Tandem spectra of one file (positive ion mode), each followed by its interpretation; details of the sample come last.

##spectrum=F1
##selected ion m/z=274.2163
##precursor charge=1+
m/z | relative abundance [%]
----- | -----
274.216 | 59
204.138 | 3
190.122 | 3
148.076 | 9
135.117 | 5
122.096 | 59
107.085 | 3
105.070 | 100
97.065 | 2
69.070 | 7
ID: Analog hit: 3-hydroxylauroyl phenethylamine | CCCCCCCCCC(O)CC(=O)NCCc1ccccc1 | [M+H-H2O]+ | delta -28.0313 | -C2H4. 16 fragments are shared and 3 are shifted. Ion formula C18H28NO+. Eluted at 296 s.

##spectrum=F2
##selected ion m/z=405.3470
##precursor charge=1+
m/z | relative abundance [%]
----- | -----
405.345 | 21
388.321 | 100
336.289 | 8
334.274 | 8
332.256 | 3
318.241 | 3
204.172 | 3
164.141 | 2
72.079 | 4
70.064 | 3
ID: Ion formula C25H45N2O2+; adduct and structure open. Eluted at 332 s.

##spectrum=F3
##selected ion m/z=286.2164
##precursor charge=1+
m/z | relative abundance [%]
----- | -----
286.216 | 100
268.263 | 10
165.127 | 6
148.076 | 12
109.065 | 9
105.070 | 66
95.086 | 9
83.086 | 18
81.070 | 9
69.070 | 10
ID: Likely formula C19H27NO ([M+H]+, ion C19H28NO+). Eluted at 323 s.

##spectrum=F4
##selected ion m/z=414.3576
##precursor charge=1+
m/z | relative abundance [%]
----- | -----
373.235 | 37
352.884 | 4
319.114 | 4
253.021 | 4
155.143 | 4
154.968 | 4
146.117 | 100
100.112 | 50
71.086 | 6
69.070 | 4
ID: Ion formula C24H48NO4+; adduct and structure open. Likely class: Carboxylic acids and derivatives. Eluted at 329 s.

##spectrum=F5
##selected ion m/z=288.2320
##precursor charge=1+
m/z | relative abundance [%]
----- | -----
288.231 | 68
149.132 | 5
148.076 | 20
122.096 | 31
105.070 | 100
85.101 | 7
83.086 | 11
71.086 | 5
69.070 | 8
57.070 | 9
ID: Ion formula C19H30NO+; adduct and structure open. Eluted at 311 s.

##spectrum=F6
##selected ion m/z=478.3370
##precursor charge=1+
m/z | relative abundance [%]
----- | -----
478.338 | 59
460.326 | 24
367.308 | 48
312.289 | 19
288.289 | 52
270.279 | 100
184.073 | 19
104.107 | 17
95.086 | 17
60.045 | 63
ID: Ion formula C24H48NO8+; adduct and structure open. Eluted at 326 s.

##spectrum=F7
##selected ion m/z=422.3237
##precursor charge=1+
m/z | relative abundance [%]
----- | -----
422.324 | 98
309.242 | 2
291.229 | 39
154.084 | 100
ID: Ion formula C23H45NNaO4+; adduct and structure open. Eluted at 327 s.

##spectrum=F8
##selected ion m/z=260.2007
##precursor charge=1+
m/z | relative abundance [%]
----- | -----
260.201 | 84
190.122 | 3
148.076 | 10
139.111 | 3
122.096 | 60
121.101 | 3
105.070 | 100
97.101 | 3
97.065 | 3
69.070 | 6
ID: Likely formula C17H25NO ([M+H]+, ion C17H26NO+). Likely class: Fatty Acyls. Eluted at 277 s.

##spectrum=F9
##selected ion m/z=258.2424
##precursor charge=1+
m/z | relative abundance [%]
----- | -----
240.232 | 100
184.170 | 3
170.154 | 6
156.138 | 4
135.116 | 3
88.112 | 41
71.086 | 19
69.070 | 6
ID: Likely formula C15H31NO2 ([M+H]+, ion C15H32NO2+). Likely class: Fatty Acyls. Eluted at 292 s.
Possible structures for C15H31NO2 [M+H]+ (probability): 3-hydroxydecanoyl amylamine, CCCCCCCC(O)CC(=O)NCCCCC: 27%; not listed: 73%

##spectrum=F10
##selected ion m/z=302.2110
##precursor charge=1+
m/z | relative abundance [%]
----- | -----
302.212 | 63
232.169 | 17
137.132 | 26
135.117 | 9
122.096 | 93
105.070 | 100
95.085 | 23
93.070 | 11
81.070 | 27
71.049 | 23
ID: Level 3: related to FA 9:2;O amide of phenethylamine, with +C2H4 (+28.0313 Da). 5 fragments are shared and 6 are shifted. Formula C19H27NO2, [M+H]+. The scaffold is a hypothesis. Eluted at 322 s.

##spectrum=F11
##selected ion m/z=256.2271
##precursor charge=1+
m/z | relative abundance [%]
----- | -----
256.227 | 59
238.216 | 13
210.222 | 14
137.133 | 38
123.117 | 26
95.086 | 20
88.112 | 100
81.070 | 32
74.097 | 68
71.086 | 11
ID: Ion formula C15H30NO2+; adduct and structure open. Likely class: Fatty Acyls. Eluted at 299 s.

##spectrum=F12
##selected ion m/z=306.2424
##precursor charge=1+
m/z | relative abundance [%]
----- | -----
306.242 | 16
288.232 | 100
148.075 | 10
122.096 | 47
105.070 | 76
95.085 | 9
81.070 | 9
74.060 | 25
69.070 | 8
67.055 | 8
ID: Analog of 3-hydroxytetradecanoyl phenethylamine (CCCCCCCCCCCC(O)CC(=O)NCCc1ccccc1); mass difference -42.0470, -C3H6. (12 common, 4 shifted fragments) Ion C19H32NO2+, neutral C19H31NO2. Probably C3H6 fewer (shorter chain); the site is not known. The link is tentative. Eluted at 316 s.

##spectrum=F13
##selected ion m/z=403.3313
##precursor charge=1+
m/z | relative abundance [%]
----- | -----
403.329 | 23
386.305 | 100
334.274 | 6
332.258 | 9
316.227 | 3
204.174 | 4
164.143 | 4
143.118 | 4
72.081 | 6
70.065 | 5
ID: Ion formula C25H43N2O2+; adduct and structure open. Eluted at 319 s.

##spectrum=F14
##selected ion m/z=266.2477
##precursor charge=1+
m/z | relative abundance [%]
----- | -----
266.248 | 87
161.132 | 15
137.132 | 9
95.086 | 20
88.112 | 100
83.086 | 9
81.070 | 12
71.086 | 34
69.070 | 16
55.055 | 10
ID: Level 3: related to the [M+H-H2O]+ ion of 3-hydroxytetradecanoyl amylamine, CCCCCCCCCCCC(O)CC(=O)NCCCCC, with -C2H6 (-30.0470 Da). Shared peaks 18, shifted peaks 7. That gives C17H32NO+. The scaffold is a hypothesis. Eluted at 325 s.

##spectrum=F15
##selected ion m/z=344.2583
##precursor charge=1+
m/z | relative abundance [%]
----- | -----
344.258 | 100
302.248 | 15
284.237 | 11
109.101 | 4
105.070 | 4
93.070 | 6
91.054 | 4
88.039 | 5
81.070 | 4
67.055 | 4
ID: Ion formula C22H34NO2+; adduct and structure open. Eluted at 276 s.

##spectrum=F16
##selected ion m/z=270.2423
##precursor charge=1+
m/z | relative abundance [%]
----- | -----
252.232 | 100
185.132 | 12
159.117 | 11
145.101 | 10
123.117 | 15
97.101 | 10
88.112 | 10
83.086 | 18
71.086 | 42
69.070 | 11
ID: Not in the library, but it fragments like 3-hydroxynonanoyl amylamine (CCCCCCC(O)CC(=O)NCCCCC) offset by +26.0157 = +C2H2. (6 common, 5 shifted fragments) Formula C16H31NO2, [M+H]+. The scaffold is a hypothesis. Eluted at 299 s.

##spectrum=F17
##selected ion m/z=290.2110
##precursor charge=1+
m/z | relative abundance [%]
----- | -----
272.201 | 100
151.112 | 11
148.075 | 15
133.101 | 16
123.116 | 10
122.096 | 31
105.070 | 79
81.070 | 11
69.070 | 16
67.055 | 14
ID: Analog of 3-hydroxynonanoyl phenethylamine (CCCCCCC(O)CC(=O)NCCc1ccccc1); mass difference +12.0000, +C. 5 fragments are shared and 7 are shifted. Likely C18H27NO2, observed as [M+H]+. Treat the relationship as a lead only. Eluted at 292 s.

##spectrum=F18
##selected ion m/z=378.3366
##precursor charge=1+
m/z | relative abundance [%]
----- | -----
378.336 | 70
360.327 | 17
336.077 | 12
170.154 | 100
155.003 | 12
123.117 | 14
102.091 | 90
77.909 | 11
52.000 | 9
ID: Ion formula C24H44NO2+; adduct and structure open. Eluted at 295 s.

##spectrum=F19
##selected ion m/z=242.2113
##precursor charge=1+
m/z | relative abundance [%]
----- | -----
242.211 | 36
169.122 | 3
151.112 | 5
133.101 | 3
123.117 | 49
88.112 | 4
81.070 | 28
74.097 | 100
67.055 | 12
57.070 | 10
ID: Likely formula C14H27NO2 ([M+H]+, ion C14H28NO2+). Eluted at 278 s.

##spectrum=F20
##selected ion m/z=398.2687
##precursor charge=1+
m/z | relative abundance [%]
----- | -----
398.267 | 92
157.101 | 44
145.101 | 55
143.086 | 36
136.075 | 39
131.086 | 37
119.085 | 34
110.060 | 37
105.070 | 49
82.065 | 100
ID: Best ion formula, uncertain: C25H36NO3+. Eluted at 276 s.

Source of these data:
Source given for the study: environmental samples
Instrument: Q Exactive
Sample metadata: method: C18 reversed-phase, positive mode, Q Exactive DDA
Data set: Earth Microbiome Project - EMP500 - Metabolomics v2 - Q-Exactive
Keywords: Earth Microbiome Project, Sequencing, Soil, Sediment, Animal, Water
